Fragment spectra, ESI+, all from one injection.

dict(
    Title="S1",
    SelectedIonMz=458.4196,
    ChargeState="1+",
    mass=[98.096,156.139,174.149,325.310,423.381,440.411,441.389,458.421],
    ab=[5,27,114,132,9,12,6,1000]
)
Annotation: The ion is C27H56NO4+. Likely class: Fatty Acyls. Confidence 0.99. tR 5.2 min.
Peaks: 98.096 C6H12N+; 156.139 C9H18NO+; 174.149 C9H20NO2+; 325.310 C21H41O2+; 440.411 C27H54NO3+ (loss of H2O); 458.421 C27H56NO4+ precursor

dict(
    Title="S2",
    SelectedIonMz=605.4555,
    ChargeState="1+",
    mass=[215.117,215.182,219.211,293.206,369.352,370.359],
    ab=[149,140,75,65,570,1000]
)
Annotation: The ion is C40H61O4+. Likely class: Steroids and steroid derivatives. Confidence 0.93. tR 5.3 min.
Peaks: 219.211 C16H27+; 369.352 C27H45+; 370.359 C27H46+•

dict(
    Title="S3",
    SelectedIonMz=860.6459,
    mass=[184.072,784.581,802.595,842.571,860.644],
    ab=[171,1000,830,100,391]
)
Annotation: Unknown. tR 5.2 min.

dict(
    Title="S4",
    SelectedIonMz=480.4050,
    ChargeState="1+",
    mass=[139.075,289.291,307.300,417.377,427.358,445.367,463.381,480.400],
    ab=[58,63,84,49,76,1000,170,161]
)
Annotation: Best ion formula, uncertain: C29H54NO4+. Confidence 0.82. tR 5.1 min.
Peaks: 139.075 C8H11O2+; 289.291 C21H37+; 307.300 C21H39O+; 427.358 C29H47O2+ (loss of 2 H2O + NH3); 445.367 C29H49O3+ (loss of H2O + NH3); 463.381 C29H51O4+ (loss of NH3)

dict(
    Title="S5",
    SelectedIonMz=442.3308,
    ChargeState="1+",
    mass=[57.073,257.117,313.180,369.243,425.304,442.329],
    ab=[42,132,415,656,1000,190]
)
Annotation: The ion is C28H44NO3+. Confidence 0.98. tR 5.1 min.
Peaks: 257.117 C16H17O3+; 313.180 C20H25O3+; 369.243 C24H33O3+ (loss of C4H11N); 425.304 C28H41O3+ (loss of NH3); 442.329 C28H44NO3+ precursor

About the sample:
Organism: Rattus norvegicus
Treatment: caloric restriction 40%
Method: reversed phase LC-QTOF
Feeding state: Fed
Genotype: low capacity runner
Time: 52 weeks of diet
Material: plasma
Dataset: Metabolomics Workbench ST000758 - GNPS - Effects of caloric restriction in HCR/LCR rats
